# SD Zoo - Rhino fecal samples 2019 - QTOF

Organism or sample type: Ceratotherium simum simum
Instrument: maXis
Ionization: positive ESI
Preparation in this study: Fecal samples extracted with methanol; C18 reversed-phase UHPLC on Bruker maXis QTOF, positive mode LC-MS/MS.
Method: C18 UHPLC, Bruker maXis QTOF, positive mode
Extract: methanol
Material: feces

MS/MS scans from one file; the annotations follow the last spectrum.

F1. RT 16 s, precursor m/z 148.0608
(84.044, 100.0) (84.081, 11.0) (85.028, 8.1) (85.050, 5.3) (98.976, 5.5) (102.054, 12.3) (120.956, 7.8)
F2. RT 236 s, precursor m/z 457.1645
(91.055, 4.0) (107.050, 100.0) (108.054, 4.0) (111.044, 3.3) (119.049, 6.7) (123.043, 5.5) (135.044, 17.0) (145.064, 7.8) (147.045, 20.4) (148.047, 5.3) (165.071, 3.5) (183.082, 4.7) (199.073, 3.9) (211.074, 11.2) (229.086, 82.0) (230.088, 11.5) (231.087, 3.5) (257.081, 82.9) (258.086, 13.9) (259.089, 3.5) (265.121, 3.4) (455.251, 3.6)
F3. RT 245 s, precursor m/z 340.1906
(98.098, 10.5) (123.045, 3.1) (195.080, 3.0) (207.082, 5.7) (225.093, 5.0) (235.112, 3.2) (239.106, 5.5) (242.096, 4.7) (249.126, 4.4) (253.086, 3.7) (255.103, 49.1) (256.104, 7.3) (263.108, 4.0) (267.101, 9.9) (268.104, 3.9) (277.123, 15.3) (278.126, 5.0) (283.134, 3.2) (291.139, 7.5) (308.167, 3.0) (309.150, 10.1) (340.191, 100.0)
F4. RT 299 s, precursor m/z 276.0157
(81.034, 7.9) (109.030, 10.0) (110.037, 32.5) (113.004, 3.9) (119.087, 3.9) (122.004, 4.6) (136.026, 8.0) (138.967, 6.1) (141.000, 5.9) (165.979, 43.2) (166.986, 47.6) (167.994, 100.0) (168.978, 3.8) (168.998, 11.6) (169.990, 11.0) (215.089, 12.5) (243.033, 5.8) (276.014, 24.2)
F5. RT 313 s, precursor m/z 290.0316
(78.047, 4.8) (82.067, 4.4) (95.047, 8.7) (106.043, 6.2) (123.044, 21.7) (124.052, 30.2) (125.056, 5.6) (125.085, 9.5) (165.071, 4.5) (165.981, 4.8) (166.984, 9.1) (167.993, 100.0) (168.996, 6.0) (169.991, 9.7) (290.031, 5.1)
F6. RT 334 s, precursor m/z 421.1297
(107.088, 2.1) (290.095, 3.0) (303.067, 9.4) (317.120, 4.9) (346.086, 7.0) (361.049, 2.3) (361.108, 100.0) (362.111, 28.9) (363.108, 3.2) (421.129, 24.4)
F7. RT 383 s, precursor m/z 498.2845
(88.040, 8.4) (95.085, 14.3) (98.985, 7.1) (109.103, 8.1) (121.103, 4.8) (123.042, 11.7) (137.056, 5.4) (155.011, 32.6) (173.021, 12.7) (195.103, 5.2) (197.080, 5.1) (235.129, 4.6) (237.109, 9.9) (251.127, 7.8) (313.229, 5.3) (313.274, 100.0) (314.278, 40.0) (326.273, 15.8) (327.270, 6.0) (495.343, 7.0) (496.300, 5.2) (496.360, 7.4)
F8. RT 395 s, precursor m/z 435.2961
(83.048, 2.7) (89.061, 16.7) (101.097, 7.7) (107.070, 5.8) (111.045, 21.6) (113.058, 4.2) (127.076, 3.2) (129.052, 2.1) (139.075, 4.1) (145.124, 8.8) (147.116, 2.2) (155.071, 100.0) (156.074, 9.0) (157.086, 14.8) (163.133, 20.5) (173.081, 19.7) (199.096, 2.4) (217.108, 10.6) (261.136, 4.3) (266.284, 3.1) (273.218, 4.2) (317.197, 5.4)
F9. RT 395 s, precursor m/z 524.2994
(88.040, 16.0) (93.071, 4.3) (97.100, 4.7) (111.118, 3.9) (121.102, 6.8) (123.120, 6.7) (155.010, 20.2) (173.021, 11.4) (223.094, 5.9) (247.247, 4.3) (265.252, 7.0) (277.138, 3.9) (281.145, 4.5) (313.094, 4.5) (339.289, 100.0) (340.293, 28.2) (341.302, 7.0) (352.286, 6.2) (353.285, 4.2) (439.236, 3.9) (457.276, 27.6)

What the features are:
F1 (148.0608): Best structure, with high confidence: glutamic acid, NC(CCC(=O)O)C(=O)O (C5H9NO4, [M+H]+).
Possible structures for C5H9NO4 [M+H]+ (probability): 97% glutamic acid, NC(CCC(=O)O)C(=O)O; 3% not listed
Peak assignments: 85.028: C4H5O2+ (loss of CH5NO2); 84.044: C4H6NO+ (loss of CH2O2 + H2O)
F2 (457.1645): Composition C28H25O6+; not identified further.
Peak assignments: 257.081: C15H13O4+; 229.086: C14H13O3+; 147.045: C9H7O2+; 135.044: C8H7O2+; 119.049: C8H7O+; 107.050: C7H7O+
F3 (340.1906): Composition C21H26NO3+; not identified further.
Peak assignments: 340.191: precursor; 309.150: C20H21O3+ (loss of CH5N); 308.167: C20H22NO2+ (loss of CH4O); 291.139: C20H19O2+ (loss of CH7NO); 283.134: C18H19O3+ (loss of C3H7N); 277.123: C19H17O2+ (loss of C2H9NO); 267.101: C17H15O3+ (loss of C4H11N); 263.108: C18H15O2+ (loss of C3H11NO); 255.103: C16H15O3+ (loss of C5H11N); 253.086: C16H13O3+ (loss of C5H13N); 235.112: C17H15O+; 207.082: C15H11O+; 195.080: C14H11O+
F4 (276.0157): Ion C13H10NO2S2+, likely [M+H]+ of C13H9NO2S2; structure open.
Possible structures for C13H9NO2S2 [M+H]+ (probability): 20% 2-(1,3-benzothiazol-2-ylsulfanyl)benzene-1,4-diol, Oc1ccc(O)c(Sc2nc3ccccc3s2)c1; 13% 4-(1,3-benzothiazol-2-ylsulfanyl)benzene-1,3-diol, Oc1ccc(Sc2nc3ccccc3s2)c(O)c1; 4% Oc1ccc(Sc2nc3ccccc3s2)cc1O (in silico); 63% not listed
Peak assignments: 276.014: precursor; 167.994: C7H6NS2+; 166.986: C7H5NS2+•; 165.979: C7H4NS2+; 110.037: C6H6O2+•; 81.034: C5H5O+
F5 (290.0316): Best formula C8H10F3NO5S as [M+H]+; not identified further.
Peak assignments: 290.031: precursor; 167.993: C4H4F2NO2S+; 165.981: C3H4NO5S+; 124.052: C7H8O2+•
F6 (421.1297): No confident match or formula.
F7 (498.2845): Composition C22H45NO9P+; not identified further. Likely class: Glycerophospholipids.
Peak assignments: 313.274: C19H37O3+; 197.080: C10H13O4+; 195.103: C11H15O3+; 173.021: C3H10O6P+; 155.011: C3H8O5P+; 98.985: H4O4P+; 95.085: C7H11+; 88.040: C3H6NO2+
F8 (435.2961): Tentative: Bis[2-(2-butoxyethoxy)ethyl] hexandioate (C22H42O8, [M+H]+), CCCCOCCOCCOC(=O)CCCCC(=O)OCCOCCOCCCC, or a close isomer.
Peak assignments: 317.197: C16H29O6+; 217.108: C10H17O5+; 173.081: C8H13O4+; 163.133: C8H19O3+; 157.086: C8H13O3+; 155.071: C8H11O3+; 145.124: C8H17O2+; 127.076: C7H11O2+; 111.045: C6H7O2+; 107.070: C4H11O3+; 101.097: C6H13O+; 89.061: C4H9O2+
F9 (524.2994): [M+H]+ of C24H46NO9P. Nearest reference: LPS 18:1; the fit is partial. The chain is known only by its carbons and double bonds.
Peak assignments: 352.286: C21H38NO3+; 339.289: C21H39O3+; 265.252: C18H33O+; 173.021: C3H10O6P+; 121.102: C9H13+; 93.071: C7H9+; 88.040: C3H6NO2+
